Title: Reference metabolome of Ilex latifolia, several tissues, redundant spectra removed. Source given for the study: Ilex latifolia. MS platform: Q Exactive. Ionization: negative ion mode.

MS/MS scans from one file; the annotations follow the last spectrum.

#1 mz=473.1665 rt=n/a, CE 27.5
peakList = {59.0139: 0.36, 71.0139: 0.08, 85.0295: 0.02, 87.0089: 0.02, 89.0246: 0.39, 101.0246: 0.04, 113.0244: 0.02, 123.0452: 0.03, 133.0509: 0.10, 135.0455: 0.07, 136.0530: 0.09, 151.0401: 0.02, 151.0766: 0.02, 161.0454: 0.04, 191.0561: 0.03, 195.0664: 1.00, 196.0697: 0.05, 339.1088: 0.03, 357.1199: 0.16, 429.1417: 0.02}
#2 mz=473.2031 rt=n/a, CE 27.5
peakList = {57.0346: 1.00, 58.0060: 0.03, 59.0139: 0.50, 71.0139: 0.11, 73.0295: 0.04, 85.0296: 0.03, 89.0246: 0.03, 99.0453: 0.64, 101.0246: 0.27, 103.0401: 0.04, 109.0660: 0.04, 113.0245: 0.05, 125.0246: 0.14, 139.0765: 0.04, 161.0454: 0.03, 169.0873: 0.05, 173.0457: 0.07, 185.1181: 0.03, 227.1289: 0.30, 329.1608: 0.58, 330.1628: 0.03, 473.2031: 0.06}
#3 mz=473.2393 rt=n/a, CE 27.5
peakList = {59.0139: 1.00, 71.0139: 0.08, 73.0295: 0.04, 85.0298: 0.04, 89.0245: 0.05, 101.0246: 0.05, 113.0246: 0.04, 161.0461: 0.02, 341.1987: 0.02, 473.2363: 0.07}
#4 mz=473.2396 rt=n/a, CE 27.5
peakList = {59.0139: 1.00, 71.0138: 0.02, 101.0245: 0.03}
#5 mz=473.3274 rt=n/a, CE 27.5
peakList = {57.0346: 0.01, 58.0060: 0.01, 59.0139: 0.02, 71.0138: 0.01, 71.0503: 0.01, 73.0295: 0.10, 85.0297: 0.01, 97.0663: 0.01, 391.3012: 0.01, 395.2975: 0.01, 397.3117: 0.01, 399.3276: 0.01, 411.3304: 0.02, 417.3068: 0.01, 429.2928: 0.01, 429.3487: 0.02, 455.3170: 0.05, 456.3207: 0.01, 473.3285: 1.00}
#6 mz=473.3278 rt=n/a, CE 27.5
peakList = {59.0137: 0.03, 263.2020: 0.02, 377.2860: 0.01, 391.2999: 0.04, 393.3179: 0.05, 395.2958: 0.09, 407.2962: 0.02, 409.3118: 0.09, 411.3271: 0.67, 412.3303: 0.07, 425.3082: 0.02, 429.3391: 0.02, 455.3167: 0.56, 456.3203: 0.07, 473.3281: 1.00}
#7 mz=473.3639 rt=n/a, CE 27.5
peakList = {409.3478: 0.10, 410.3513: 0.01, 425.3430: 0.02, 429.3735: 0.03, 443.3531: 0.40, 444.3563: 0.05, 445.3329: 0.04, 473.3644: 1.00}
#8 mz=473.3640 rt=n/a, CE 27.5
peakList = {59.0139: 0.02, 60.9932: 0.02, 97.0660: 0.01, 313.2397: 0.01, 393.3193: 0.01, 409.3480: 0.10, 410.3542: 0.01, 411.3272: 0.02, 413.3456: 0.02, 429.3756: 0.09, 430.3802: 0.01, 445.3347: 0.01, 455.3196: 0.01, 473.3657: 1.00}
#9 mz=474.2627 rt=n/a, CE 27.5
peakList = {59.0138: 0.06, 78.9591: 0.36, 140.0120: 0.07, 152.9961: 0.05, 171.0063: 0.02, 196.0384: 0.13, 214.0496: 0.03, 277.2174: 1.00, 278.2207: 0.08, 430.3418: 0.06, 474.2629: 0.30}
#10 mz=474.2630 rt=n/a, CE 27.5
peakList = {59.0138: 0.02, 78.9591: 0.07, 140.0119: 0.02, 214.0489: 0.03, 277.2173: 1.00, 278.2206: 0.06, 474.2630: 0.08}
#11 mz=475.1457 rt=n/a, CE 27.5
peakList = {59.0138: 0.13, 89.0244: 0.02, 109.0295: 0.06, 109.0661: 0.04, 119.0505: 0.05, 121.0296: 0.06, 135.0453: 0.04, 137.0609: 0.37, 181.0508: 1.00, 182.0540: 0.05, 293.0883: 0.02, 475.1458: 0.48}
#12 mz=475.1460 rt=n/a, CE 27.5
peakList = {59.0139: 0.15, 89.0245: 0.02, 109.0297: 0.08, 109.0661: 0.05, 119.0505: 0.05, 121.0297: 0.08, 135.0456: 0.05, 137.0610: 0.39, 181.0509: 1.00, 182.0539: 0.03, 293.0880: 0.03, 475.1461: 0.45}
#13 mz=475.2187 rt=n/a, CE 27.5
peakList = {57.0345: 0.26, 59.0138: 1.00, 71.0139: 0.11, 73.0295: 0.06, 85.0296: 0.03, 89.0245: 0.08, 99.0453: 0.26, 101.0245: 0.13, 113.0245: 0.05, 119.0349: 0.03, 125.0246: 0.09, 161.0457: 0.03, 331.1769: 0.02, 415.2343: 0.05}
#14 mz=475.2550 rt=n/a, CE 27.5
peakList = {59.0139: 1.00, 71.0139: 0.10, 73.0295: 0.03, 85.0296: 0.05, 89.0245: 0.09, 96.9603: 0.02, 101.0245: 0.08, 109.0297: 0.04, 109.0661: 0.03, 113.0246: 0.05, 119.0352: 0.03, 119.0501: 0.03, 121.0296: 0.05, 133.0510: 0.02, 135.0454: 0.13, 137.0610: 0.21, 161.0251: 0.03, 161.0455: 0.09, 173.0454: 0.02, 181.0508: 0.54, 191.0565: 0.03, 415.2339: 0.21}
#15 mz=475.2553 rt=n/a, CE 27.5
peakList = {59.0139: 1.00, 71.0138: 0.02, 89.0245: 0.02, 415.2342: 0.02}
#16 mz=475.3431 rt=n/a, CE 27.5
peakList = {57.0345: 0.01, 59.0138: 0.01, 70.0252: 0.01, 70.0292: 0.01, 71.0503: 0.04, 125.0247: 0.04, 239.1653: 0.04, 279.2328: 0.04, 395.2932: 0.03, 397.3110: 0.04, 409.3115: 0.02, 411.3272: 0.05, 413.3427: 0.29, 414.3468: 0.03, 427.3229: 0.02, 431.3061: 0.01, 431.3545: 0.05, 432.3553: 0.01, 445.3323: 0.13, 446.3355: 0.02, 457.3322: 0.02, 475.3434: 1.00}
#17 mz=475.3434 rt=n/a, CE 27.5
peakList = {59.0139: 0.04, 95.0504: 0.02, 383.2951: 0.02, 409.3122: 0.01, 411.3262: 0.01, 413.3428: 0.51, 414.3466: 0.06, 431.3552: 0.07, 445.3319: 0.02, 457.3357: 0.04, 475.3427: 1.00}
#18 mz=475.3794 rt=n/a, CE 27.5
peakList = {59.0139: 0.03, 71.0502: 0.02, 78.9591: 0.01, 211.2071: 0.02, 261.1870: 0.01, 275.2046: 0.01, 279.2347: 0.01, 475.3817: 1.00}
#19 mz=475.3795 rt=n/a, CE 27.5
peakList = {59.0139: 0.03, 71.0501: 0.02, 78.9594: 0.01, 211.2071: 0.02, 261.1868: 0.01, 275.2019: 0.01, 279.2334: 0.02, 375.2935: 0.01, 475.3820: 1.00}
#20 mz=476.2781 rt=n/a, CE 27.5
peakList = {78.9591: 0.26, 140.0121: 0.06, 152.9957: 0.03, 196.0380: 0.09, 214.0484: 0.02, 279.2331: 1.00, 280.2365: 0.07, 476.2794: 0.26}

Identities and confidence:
1 (473.1665): Likely formula C21H30O12 ([M-H]-, ion C21H29O12-).
Peak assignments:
- 59.0139 = C2H3O2-
- 71.0139 = C3H3O2-
- 89.0246 = C3H5O3-
- 133.0509 = C5H9O4-
- 135.0455 = C8H7O2-
- 195.0664 = C10H11O4-
- 357.1199 = C16H21O9-
2 (473.2031): Likely formula C22H34O11 ([M-H]-, ion C22H33O11-).
Peak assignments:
- 57.0346 = C3H5O-
- 59.0139 = C2H3O2-
- 71.0139 = C3H3O2-
- 99.0453 = C5H7O2-
- 101.0246 = C4H5O3-
- 109.0660 = C7H9O-
- 113.0245 = C5H5O3-
- 125.0246 = C6H5O3-
- 169.0873 = C9H13O3-
- 173.0457 = C7H9O5-
- 227.1289 = C12H19O4-
- 329.1608 = C16H25O7-
- 473.2031 = C22H33O11- (precursor)
3 (473.2393): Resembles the [M-H]- spectrum of Geranyl 6-O-alpha-L-arabinofuranosyl-beta-D-glucopyranoside (CC(C)=CCCC(C)=CCOC1OC(COC2OC(CO)C(O)C2O)C(O)C(O)C1O, m/z 447.2236); the precursor differs by +C2H2. Formula C23H38O10, [M-H]-. Likely change: C2H2 more (two carbons and a double bond). The link is tentative.
Peak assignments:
- 59.0139 = C2H3O2-
- 71.0139 = C3H3O2-
- 73.0295 = C3H5O2-
- 85.0298 = C4H5O2-
- 89.0245 = C3H5O3-
- 101.0246 = C4H5O3-
- 113.0246 = C5H5O3-
- 473.2363 = C23H37O10- (precursor)
4 (473.2396): Best ion formula, uncertain: C23H37O10-.
Peak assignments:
- 59.0139 = C2H3O2-
5 (473.3274): Ion formula C29H45O5-; adduct and structure open.
Peak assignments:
- 57.0346 = C3H5O-
- 59.0139 = C2H3O2-
- 71.0138 = C3H3O2-
- 71.0503 = C4H7O-
- 73.0295 = C3H5O2-
- 85.0297 = C4H5O2-
- 97.0663 = C6H9O-
- 391.3012 = C28H39O- loss of CH6O4
- 395.2975 = C27H39O2- loss of C2H6O3
- 397.3117 = C27H41O2- loss of C2H4O3
- 399.3276 = C27H43O2- loss of C2H2O3
- 455.3170 = C29H43O4- loss of H2O
- 473.3285 = C29H45O5- (precursor)
6 (473.3278): Ion formula C29H45O5-; adduct and structure open.
Peak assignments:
- 59.0137 = C2H3O2-
- 393.3179 = C28H41O- loss of CH4O4
- 395.2958 = C27H39O2- loss of C2H6O3
- 409.3118 = C28H41O2- loss of CH2O2 + H2O
- 411.3271 = C28H43O2- loss of CH2O3
- 455.3167 = C29H43O4- loss of H2O
- 473.3281 = C29H45O5- (precursor)
7 (473.3639): Ion formula C30H49O4-; adduct and structure open.
Peak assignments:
- 409.3478 = C29H45O- loss of CH2O2 + H2O
- 425.3430 = C29H45O2- loss of CH4O2
- 429.3735 = C29H49O2- loss of CO2
- 443.3531 = C29H47O3- loss of CH2O
- 445.3329 = C28H45O4- loss of C2H4
- 473.3644 = C30H49O4- (precursor)
8 (473.3640): Ion formula C30H49O4-; adduct and structure open.
Peak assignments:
- 59.0139 = C2H3O2-
- 60.9932 = CHO3-
- 97.0660 = C6H9O-
- 313.2397 = C18H33O4-
- 409.3480 = C29H45O- loss of CH2O2 + H2O
- 411.3272 = C28H43O2- loss of C2H6O2
- 429.3756 = C29H49O2- loss of CO2
- 473.3657 = C30H49O4- (precursor)
9 (474.2627): LPE 18:3, C23H42NO7P, [M-H]-; lysophosphatidylethanolamine by its class-specific fragments.
Peak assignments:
- 59.0138 = C2H3O2-
- 78.9591 = O3P-
- 140.0120 = C2H7NO4P-
- 152.9961 = C3H6O5P-
- 196.0384 = C5H11NO5P-
- 277.2174 = C18H29O2-
- 474.2629 = C23H41NO7P- (precursor)
10 (474.2630): Lipid: LPE 18:3 (C23H42NO7P, [M-H]-). The chain is known only by its carbons and double bonds.
Peak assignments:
- 78.9591 = O3P-
- 277.2173 = C18H29O2-
- 474.2630 = C23H41NO7P- (precursor)
11 (475.1457): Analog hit: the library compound | COc1cc(O)cc(C)c1C(=O)OC1C(CO)OC(OC2C(O)C(O)C(O)C(O)C2O)C(O)C1O | [M-H]- | delta -30.0106 | -CH2O. That gives C20H28O13 ([M-H]-). The link is tentative.
Peak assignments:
- 59.0138 = C2H3O2-
- 89.0244 = C3H5O3-
- 137.0609 = C8H9O2-
- 181.0508 = C9H9O4-
- 293.0883 = C11H17O9-
- 475.1458 = C20H27O13- (precursor)
12 (475.1460): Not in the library, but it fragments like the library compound (COc1cc(O)cc(C)c1C(=O)OC1C(CO)OC(OC2C(O)C(O)C(O)C(O)C2O)C(O)C1O) offset by -30.0106 = -CH2O. Likely C20H28O13, observed as [M-H]-. The link is tentative.
Peak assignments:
- 59.0139 = C2H3O2-
- 89.0245 = C3H5O3-
- 137.0610 = C8H9O2-
- 181.0509 = C9H9O4-
- 293.0880 = C11H17O9-
- 475.1461 = C20H27O13- (precursor)
13 (475.2187): Likely formula C22H36O11 ([M-H]-, ion C22H35O11-).
Peak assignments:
- 57.0345 = C3H5O-
- 59.0138 = C2H3O2-
- 71.0139 = C3H3O2-
- 73.0295 = C3H5O2-
- 89.0245 = C3H5O3-
- 99.0453 = C5H7O2-
- 101.0245 = C4H5O3-
- 113.0245 = C5H5O3-
- 125.0246 = C6H5O3-
14 (475.2550): Ion formula C23H39O10-; adduct and structure open.
Peak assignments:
- 59.0139 = C2H3O2-
- 71.0139 = C3H3O2-
- 85.0296 = C4H5O2-
- 89.0245 = C3H5O3-
- 101.0245 = C4H5O3-
- 109.0297 = C6H5O2-
- 113.0246 = C5H5O3-
- 121.0296 = C7H5O2-
- 135.0454 = C8H7O2-
- 137.0610 = C8H9O2-
- 161.0455 = C6H9O5-
- 181.0508 = C9H9O4-
- 415.2339 = C21H35O8- loss of C2H4O2
15 (475.2553): Best ion formula, uncertain: C23H39O10-.
Peak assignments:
- 59.0139 = C2H3O2-
16 (475.3431): Likely formula C29H48O5 ([M-H]-, ion C29H47O5-).
Peak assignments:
- 59.0138 = C2H3O2-
- 71.0503 = C4H7O-
- 125.0247 = C6H5O3-
- 239.1653 = C14H23O3-
- 279.2328 = C18H31O2-
- 397.3110 = C27H41O2- loss of C2H6O3
- 409.3115 = C28H41O2- loss of CH6O3
- 411.3272 = C28H43O2- loss of CH2O2 + H2O
- 413.3427 = C28H45O2- loss of CH2O3
- 427.3229 = C28H43O3- loss of CH4O2
- 431.3545 = C28H47O3- loss of CO2
- 445.3323 = C28H45O4- loss of CH2O
- 457.3322 = C29H45O4- loss of H2O
- 475.3434 = C29H47O5- (precursor)
17 (475.3434): Likely formula C29H48O5 ([M-H]-, ion C29H47O5-).
Peak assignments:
- 59.0139 = C2H3O2-
- 413.3428 = C28H45O2- loss of CH2O3
- 431.3552 = C28H47O3- loss of CO2
- 475.3427 = C29H47O5- (precursor)
18 (475.3794): Ion formula C30H51O4-; adduct and structure open.
Peak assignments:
- 59.0139 = C2H3O2-
- 71.0502 = C4H7O-
- 211.2071 = C14H27O-
- 261.1870 = C17H25O2-
- 475.3817 = C30H51O4- (precursor)
19 (475.3795): Ion formula C30H51O4-; adduct and structure open.
Peak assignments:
- 59.0139 = C2H3O2-
- 71.0501 = C4H7O-
- 211.2071 = C14H27O-
- 261.1868 = C17H25O2-
- 275.2019 = C18H27O2-
- 279.2334 = C18H31O2-
- 475.3820 = C30H51O4- (precursor)
20 (476.2781): Lipid: LPE 18:2 (C23H44NO7P, [M-H]-). The chain is known only by its carbons and double bonds.
Peak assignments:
- 78.9591 = O3P-
- 140.0121 = C2H7NO4P-
- 196.0380 = C5H11NO5P-
- 279.2331 = C18H31O2-
- 476.2794 = C23H43NO7P- (precursor)
